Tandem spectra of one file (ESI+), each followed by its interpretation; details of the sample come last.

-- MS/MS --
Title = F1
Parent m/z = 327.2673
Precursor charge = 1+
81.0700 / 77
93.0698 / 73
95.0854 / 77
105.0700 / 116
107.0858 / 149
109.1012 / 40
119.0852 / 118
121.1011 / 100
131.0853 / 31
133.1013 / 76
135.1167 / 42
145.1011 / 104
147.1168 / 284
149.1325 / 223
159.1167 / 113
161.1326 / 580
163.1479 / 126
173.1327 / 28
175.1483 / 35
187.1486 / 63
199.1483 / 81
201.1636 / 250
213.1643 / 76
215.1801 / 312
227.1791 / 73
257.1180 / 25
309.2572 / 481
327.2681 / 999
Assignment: Ion formula C23H35O+; adduct and structure open. It comes off at 306 s.
Peak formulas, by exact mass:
- 327.2681: precursor
- 309.2572: C23H33+
- 227.1791: C17H23+
- 215.1801: C16H23+
- 213.1643: C16H21+
- 201.1636: C15H21+
- 199.1483: C15H19+
- 187.1486: C14H19+
- 175.1483: C13H19+
- 173.1327: C13H17+
- 163.1479: C12H19+
- 161.1326: C12H17+
- 159.1167: C12H15+
- 149.1325: C11H17+
- 147.1168: C11H15+
- 145.1011: C11H13+
- 135.1167: C10H15+
- 133.1013: C10H13+
- 131.0853: C10H11+
- 121.1011: C9H13+
- 119.0852: C9H11+
- 109.1012: C8H13+
- 107.0858: C8H11+
- 105.0700: C8H9+
- 95.0854: C7H11+
- 93.0698: C7H9+
- 81.0700: C6H9+
Candidates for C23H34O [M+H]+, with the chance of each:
- C=C1C=CCC23CCC4C(CCC5CC(O)CCC54C)C2CCC13, p=0.07
- C#CC(C)C1CCC2C3CC=C4CC(O)CCC4(C)C3CCC12C, p=0.06
- CC1CC(O)CC2CCC3=C4CCC5CCCCC5C4=CCC3C12, p=0.03
- none of these, p=0.84

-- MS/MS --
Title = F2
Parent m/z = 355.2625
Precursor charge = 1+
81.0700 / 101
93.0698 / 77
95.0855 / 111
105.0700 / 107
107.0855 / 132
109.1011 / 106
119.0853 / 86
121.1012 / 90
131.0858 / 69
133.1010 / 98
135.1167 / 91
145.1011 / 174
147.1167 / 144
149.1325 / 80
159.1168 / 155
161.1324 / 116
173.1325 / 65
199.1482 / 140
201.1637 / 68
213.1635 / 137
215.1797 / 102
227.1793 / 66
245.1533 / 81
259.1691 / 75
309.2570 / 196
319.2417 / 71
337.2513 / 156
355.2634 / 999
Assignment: 12-Ketolithocholic acid, C24H38O4, [M+H-2H2O]+, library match (level 2). SMILES CC(CCC(=O)O)C1CCC2C3CCC4CC(O)CCC4(C)C3CC(=O)C12C Could also be CC(C=CC(=O)O)C1CCC2C3CCC4CC(O)CCC4(C)C3CC(O)C12C. It comes off at 306 s.
Peak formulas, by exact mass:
- 355.2634: precursor
- 337.2513: C24H33O+
- 319.2417: C24H31+
- 309.2570: C23H33+
- 259.1691: C17H23O2+
- 245.1533: C16H21O2+
- 227.1793: C17H23+
- 215.1797: C16H23+
- 213.1635: C16H21+
- 201.1637: C15H21+
- 199.1482: C15H19+
- 173.1325: C13H17+
- 161.1324: C12H17+
- 159.1168: C12H15+
- 149.1325: C11H17+
- 147.1167: C11H15+
- 145.1011: C11H13+
- 135.1167: C10H15+
- 133.1010: C10H13+
- 131.0858: C10H11+
- 121.1012: C9H13+
- 119.0853: C9H11+
- 109.1011: C8H13+
- 107.0855: C8H11+
- 105.0700: C8H9+
- 95.0855: C7H11+

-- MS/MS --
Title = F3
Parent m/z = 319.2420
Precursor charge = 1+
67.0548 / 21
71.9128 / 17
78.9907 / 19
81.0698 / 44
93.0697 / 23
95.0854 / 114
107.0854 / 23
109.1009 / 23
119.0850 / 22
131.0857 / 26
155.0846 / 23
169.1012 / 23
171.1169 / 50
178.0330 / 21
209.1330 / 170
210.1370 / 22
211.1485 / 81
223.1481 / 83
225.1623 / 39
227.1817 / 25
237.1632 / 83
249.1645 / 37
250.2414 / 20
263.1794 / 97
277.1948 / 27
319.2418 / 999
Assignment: Ion formula C24H31+; adduct and structure open. It comes off at 319 s.
Peak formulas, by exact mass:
- 319.2418: precursor
- 277.1948: C21H25+
- 263.1794: C20H23+
- 249.1645: C19H21+
- 237.1632: C18H21+
- 223.1481: C17H19+
- 211.1485: C16H19+
- 209.1330: C16H17+
- 171.1169: C13H15+
- 169.1012: C13H13+
- 155.0846: C12H11+
- 131.0857: C10H11+
- 119.0850: C9H11+
- 109.1009: C8H13+
- 107.0854: C8H11+
- 95.0854: C7H11+
- 93.0697: C7H9+
- 81.0698: C6H9+
- 67.0548: C5H7+

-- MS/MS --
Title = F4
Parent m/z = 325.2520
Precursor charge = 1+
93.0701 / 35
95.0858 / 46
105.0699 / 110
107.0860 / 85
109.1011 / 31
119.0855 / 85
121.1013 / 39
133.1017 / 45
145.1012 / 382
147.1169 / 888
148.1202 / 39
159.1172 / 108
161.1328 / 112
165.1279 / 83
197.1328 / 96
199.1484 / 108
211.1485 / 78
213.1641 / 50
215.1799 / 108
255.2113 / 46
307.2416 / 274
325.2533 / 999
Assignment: Ion formula C23H33O+; adduct and structure open. It comes off at 323 s.
Peak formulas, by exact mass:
- 325.2533: precursor
- 307.2416: C23H31+
- 255.2113: C19H27+
- 215.1799: C16H23+
- 213.1641: C16H21+
- 211.1485: C16H19+
- 199.1484: C15H19+
- 197.1328: C15H17+
- 165.1279: C11H17O+
- 161.1328: C12H17+
- 159.1172: C12H15+
- 147.1169: C11H15+
- 145.1012: C11H13+
- 133.1017: C10H13+
- 121.1013: C9H13+
- 119.0855: C9H11+
- 107.0860: C8H11+
- 105.0699: C8H9+
- 95.0858: C7H11+

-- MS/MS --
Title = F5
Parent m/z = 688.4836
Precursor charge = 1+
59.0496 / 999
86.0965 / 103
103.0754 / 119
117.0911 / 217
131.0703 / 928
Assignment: Likely formula C33H66O13 ([M+NH4]+, ion C33H70NO13+). Likely class: Organooxygen compounds. It comes off at 327 s.
Peak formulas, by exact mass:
- 131.0703: C6H11O3+
- 117.0911: C6H13O2+
- 103.0754: C5H11O2+
- 59.0496: C3H7O+
Candidates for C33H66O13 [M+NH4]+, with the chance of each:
- CC(O)COC(C)COC(C)COC(C)COC(C)COC(C)COC(C)COC(C)COC(C)COC(C)COC(C)C(=O)O (in silico), p=0.10
- CC(O)COC(C)COC(C)COC(C)COC(C)COC(C)COC(C)COC(C)COC(C)COC(C)COCCC(=O)O, p=0.08
- none of these, p=0.82

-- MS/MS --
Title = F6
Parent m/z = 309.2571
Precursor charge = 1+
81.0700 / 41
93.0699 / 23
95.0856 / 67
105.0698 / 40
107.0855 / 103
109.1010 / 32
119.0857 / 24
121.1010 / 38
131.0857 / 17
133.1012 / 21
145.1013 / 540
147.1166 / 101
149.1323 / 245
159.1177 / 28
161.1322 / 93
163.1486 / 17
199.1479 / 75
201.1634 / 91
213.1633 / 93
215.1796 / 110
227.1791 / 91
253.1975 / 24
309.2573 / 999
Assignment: Ion formula C23H33+; adduct and structure open. Possibly formed in the source. It comes off at 337 s.
Peak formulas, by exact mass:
- 309.2573: precursor
- 227.1791: C17H23+
- 215.1796: C16H23+
- 213.1633: C16H21+
- 201.1634: C15H21+
- 199.1479: C15H19+
- 161.1322: C12H17+
- 159.1177: C12H15+
- 149.1323: C11H17+
- 147.1166: C11H15+
- 145.1013: C11H13+
- 121.1010: C9H13+
- 119.0857: C9H11+
- 109.1010: C8H13+
- 107.0855: C8H11+
- 105.0698: C8H9+
- 95.0856: C7H11+
- 93.0699: C7H9+
- 81.0700: C6H9+

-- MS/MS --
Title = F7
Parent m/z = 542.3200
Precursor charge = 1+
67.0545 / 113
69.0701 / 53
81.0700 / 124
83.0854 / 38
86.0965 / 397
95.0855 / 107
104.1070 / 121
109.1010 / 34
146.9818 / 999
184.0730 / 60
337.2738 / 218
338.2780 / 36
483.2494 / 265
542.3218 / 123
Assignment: Likely formula C26H50NO7P ([M+Na]+, ion C26H50NNaO7P+). It comes off at 349 s.
Peak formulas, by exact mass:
- 542.3218: precursor
- 483.2494: C23H41NaO7P+
- 337.2738: C21H37O3+
- 146.9818: C2H5NaO4P+
- 104.1070: C5H14NO+
- 95.0855: C7H11+
- 86.0965: C5H12N+
- 81.0700: C6H9+
- 69.0701: C5H9+
- 67.0545: C5H7+

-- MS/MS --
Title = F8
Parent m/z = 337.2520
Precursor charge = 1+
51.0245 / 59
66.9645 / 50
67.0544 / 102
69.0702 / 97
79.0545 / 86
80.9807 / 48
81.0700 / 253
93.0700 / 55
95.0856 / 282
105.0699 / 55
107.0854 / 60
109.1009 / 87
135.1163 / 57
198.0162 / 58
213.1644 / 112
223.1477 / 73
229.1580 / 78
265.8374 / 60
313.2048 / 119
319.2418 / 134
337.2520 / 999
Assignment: Ion formula C17H38O4P+; adduct and structure open. Possibly formed in the source. It comes off at 361 s.
Peak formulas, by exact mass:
- 337.2520: precursor
- 135.1163: C10H15+
- 109.1009: C8H13+
- 107.0854: C8H11+
- 105.0699: C8H9+
- 95.0856: C7H11+
- 93.0700: C7H9+
- 81.0700: C6H9+
- 79.0545: C6H7+
- 69.0702: C5H9+
- 67.0544: C5H7+

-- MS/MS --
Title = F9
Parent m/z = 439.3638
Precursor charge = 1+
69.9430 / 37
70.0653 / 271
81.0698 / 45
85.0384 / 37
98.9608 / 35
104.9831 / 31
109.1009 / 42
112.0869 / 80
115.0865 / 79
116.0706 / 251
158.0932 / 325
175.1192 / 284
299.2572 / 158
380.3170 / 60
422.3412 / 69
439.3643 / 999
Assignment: Likely formula C24H46N4O3 ([M+H]+, ion C24H47N4O3+). It comes off at 366 s.
Peak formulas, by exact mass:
- 439.3643: precursor
- 380.3170: C23H42NO3+
- 299.2572: C18H35O3+
- 175.1192: C6H15N4O2+
- 158.0932: C6H12N3O2+
- 116.0706: C5H10NO2+
- 115.0865: C5H11N2O+
- 112.0869: C5H10N3+
- 109.1009: C8H13+
- 81.0698: C6H9+
- 70.0653: C4H8N+

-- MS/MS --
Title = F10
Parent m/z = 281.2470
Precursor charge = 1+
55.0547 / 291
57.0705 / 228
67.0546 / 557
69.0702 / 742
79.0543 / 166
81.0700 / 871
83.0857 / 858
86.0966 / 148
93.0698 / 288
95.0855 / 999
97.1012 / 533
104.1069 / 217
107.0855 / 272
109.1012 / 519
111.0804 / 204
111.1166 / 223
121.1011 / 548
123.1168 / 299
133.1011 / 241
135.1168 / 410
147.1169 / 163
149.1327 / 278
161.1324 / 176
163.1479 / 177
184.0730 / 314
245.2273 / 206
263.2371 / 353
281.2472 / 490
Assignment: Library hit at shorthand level: FA 18:2 | C18H32O2 | [M+H]+. Double-bond position and branching are not determined. It comes off at 379 s.
Peak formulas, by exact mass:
- 281.2472: precursor
- 263.2371: C18H31O+
- 245.2273: C18H29+
- 163.1479: C12H19+
- 149.1327: C11H17+
- 147.1169: C11H15+
- 135.1168: C10H15+
- 133.1011: C10H13+
- 123.1168: C9H15+
- 121.1011: C9H13+
- 111.1166: C8H15+
- 111.0804: C7H11O+
- 109.1012: C8H13+
- 107.0855: C8H11+
- 97.1012: C7H13+
- 95.0855: C7H11+
- 93.0698: C7H9+
- 83.0857: C6H11+
- 81.0700: C6H9+
- 69.0702: C5H9+
- 67.0546: C5H7+
- 57.0705: C4H9+

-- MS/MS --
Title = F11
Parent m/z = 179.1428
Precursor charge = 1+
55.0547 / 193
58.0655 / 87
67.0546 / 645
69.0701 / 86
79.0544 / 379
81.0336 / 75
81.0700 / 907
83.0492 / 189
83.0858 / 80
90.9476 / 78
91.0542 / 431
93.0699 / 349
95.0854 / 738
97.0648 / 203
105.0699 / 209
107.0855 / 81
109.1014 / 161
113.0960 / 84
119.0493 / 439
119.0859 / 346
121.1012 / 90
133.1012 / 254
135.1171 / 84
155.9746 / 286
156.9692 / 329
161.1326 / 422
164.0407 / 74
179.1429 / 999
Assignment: Ion formula C12H19O+; adduct and structure open. It comes off at 383 s.
Peak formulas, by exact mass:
- 179.1429: precursor
- 161.1326: C12H17+
- 135.1171: C10H15+
- 133.1012: C10H13+
- 121.1012: C9H13+
- 119.0859: C9H11+
- 113.0960: C7H13O+
- 109.1014: C8H13+
- 107.0855: C8H11+
- 105.0699: C8H9+
- 97.0648: C6H9O+
- 95.0854: C7H11+
- 93.0699: C7H9+
- 91.0542: C7H7+
- 83.0858: C6H11+
- 83.0492: C5H7O+
- 81.0700: C6H9+
- 81.0336: C5H5O+
- 79.0544: C6H7+
- 69.0701: C5H9+
- 67.0546: C5H7+
- 55.0547: C4H7+

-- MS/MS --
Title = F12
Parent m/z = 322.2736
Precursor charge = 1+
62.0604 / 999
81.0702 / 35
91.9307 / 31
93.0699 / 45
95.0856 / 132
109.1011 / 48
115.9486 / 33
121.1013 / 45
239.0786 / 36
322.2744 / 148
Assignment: [M+H]+ of NAE 18:3, C20H35NO2; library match, given at the level the spectrum supports. It comes off at 386 s.
Peak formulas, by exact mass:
- 322.2744: precursor
- 121.1013: C9H13+
- 109.1011: C8H13+
- 95.0856: C7H11+
- 93.0699: C7H9+
- 81.0702: C6H9+
- 62.0604: C2H8NO+

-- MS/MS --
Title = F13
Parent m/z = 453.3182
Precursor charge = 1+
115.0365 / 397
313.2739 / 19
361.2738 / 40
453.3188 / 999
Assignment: Likely formula C24H46O6 ([M+Na]+, ion C24H46NaO6+). It comes off at 387 s.
Peak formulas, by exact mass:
- 453.3188: precursor
- 361.2738: C23H37O3+
- 313.2739: C19H37O3+
- 115.0365: C3H8NaO3+

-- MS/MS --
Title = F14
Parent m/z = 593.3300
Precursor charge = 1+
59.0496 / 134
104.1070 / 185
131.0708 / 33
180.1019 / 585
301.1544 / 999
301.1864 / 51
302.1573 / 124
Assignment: Ion formula C33H45N4O6+; adduct and structure open. It comes off at 387 s.
Peak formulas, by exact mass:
- 301.1864: C13H25N4O4+
- 301.1544: C17H21N2O3+
- 180.1019: C10H14NO2+
- 104.1070: C5H14NO+
- 59.0496: C3H7O+

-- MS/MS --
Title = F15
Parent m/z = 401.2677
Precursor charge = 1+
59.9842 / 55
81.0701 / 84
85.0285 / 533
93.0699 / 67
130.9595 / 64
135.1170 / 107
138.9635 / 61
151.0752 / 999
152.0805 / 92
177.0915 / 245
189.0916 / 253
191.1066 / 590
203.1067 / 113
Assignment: Likely formula C25H36O4 ([M+H]+, ion C25H37O4+). Likely class: Prenol lipids. It comes off at 404 s.
Peak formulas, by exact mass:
- 203.1067: C13H15O2+
- 191.1066: C12H15O2+
- 189.0916: C12H13O2+
- 177.0915: C11H13O2+
- 151.0752: C9H11O2+
- 135.1170: C10H15+
- 93.0699: C7H9+
- 85.0285: C4H5O2+
- 81.0701: C6H9+
Candidates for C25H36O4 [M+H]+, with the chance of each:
- 11'-carboxy-gamma-tocotrienol, CC(=CCCC1(C)CCc2cc(O)c(C)c(C)c2O1)CCC=C(C)CCC(=O)O, p=0.51
- CCCOC(=O)C(C)=CCCC(C)=CCCC1(C)CCc2cc(O)cc(C)c2O1, p=0.08
- none of these, p=0.41

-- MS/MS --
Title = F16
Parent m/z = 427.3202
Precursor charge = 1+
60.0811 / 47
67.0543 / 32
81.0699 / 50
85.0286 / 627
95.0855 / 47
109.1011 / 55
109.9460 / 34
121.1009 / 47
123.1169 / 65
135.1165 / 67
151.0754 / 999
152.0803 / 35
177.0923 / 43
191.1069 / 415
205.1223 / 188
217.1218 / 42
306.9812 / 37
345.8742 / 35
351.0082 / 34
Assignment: Ion formula C28H43O3+; adduct and structure open. Likely class: Prenol lipids. It comes off at 408 s.
Peak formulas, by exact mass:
- 217.1218: C14H17O2+
- 205.1223: C13H17O2+
- 191.1069: C12H15O2+
- 151.0754: C9H11O2+
- 135.1165: C10H15+
- 123.1169: C9H15+
- 121.1009: C9H13+
- 109.1011: C8H13+
- 95.0855: C7H11+
- 85.0286: C4H5O2+
- 81.0699: C6H9+
Candidates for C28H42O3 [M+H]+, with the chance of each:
- 13'-Hydroxy-gamma-tocotrienol, CC(=CCCC(C)=CCCC(C)=CCCC1(C)CCc2cc(O)c(C)c(C)c2O1)CO, p=0.23
- CC(C)=CCCC(C)=CCCC(C)=CCCC(C)(O)CCC1=CC(=O)C(C)=C(C)C1=O, p=0.05
- CC(C)=CCCC(C)=CCCC(C)=CCCC1(C)CCc2c(C)c(OO)cc(C)c2O1, p=0.04
- CC(C)=CCCC(C)=CCCC(C)=CCCC1(C)CCc2cc(OO)c(C)c(C)c2O1, p=0.04
- none of these, p=0.64

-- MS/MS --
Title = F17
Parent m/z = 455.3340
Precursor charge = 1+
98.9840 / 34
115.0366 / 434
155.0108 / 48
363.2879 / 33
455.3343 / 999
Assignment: Likely formula C24H48O6 ([M+Na]+, ion C24H48NaO6+). Likely class: Fatty Acyls. It comes off at 411 s.
Peak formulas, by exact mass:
- 455.3343: precursor
- 115.0366: C3H8NaO3+

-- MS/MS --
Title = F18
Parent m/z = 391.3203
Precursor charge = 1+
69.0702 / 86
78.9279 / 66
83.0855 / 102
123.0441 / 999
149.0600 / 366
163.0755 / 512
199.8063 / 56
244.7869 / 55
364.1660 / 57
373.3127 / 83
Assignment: Ion formula C25H43O3+; adduct and structure open. It comes off at 435 s.
Peak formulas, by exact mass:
- 163.0755: C10H11O2+
- 149.0600: C9H9O2+
- 123.0441: C7H7O2+
- 83.0855: C6H11+
- 69.0702: C5H9+
Candidates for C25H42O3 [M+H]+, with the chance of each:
- 1-(3,5-dihydroxyphenyl)nonadecan-2-one, CCCCCCCCCCCCCCCCCC(=O)Cc1cc(O)cc(O)c1, p=0.10
- OCCCCCCCCCCC=CCCCCCCCc1cc(O)cc(O)c1 (in silico), p=0.03
- none of these, p=0.87

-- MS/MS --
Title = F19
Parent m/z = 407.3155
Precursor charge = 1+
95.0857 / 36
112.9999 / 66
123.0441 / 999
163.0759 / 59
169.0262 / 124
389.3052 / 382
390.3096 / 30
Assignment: Likely formula C25H42O4 ([M+H]+, ion C25H43O4+). It comes off at 441 s.
Peak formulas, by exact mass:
- 389.3052: C25H41O3+
- 163.0759: C10H11O2+
- 123.0441: C7H7O2+
Candidates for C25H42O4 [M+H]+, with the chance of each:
- O=C(O)CCCCCCCCCCCCCCCCCCc1cc(O)cc(O)c1 (in silico), p=0.11
- none of these, p=0.89

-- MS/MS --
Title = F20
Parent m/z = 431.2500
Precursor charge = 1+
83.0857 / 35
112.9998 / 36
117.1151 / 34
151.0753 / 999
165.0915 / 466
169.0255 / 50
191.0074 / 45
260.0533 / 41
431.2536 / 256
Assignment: Unknown. It comes off at 447 s.

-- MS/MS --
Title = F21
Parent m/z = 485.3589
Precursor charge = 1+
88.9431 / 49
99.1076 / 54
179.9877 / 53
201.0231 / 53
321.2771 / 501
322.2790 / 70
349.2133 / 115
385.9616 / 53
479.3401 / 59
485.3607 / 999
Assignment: Not annotated. It comes off at 462 s.

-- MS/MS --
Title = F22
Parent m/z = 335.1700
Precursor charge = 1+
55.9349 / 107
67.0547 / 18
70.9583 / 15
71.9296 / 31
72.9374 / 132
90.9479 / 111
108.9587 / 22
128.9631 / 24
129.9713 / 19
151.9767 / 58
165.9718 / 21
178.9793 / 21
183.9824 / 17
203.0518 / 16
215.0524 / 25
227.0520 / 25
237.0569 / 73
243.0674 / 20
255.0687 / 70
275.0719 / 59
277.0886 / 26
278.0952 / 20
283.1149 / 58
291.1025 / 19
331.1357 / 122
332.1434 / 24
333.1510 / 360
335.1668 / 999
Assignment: No annotation. It comes off at 464 s.

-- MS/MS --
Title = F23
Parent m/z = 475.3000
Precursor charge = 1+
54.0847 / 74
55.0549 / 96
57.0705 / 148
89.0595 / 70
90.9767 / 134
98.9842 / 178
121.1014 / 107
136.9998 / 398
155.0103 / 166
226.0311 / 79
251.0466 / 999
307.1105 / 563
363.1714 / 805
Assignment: Likely formula C28H43O4P ([M+H]+, ion C28H44O4P+). It comes off at 468 s.
Peak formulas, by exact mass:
- 363.1714: C20H28O4P+
- 307.1105: C16H20O4P+
- 251.0466: C12H12O4P+
- 136.9998: C3H6O4P+
- 121.1014: C9H13+
- 98.9842: H4O4P+
- 57.0705: C4H9+
- 55.0549: C4H7+
Candidates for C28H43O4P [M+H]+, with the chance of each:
- bis(2,4-ditert-butylphenyl) hydrogen phosphate, CC(C)(C)c1ccc(OP(=O)(O)Oc2ccc(C(C)(C)C)cc2C(C)(C)C)c(C(C)(C)C)c1, p=0.38
- bis(4-tert-butylphenyl) 2-ethylhexyl phosphate, CCCCC(CC)COP(=O)(Oc1ccc(C(C)(C)C)cc1)Oc1ccc(C(C)(C)C)cc1, p=0.10
- CC(C)(C)CC(C)(C)c1ccc(OP(=O)(O)Oc2ccc(C(C)(C)CC(C)(C)C)cc2)cc1, p=0.05
- none of these, p=0.47

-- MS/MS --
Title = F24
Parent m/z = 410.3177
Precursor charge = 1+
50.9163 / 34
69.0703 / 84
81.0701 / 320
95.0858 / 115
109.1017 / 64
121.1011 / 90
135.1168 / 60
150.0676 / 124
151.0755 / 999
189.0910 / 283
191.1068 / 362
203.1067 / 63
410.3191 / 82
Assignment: The ion is best explained as C28H42O2+. It comes off at 541 s.
Peak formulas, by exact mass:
- 410.3191: precursor
- 203.1067: C13H15O2+
- 191.1068: C12H15O2+
- 189.0910: C12H13O2+
- 151.0755: C9H11O2+
- 150.0676: C9H10O2+•
- 135.1168: C10H15+
- 121.1011: C9H13+
- 109.1017: C8H13+
- 95.0858: C7H11+
- 81.0701: C6H9+
- 69.0703: C5H9+

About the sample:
Sample origin: Mus musculus
MS platform: Q Exactive
Study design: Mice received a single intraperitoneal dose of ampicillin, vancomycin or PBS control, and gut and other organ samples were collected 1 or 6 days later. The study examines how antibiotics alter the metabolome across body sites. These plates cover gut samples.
Material: caecum
Method: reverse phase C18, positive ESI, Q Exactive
Extract: methanol-water (1:1)
Project: ABX 3D Mouse Plates 1-16
Repository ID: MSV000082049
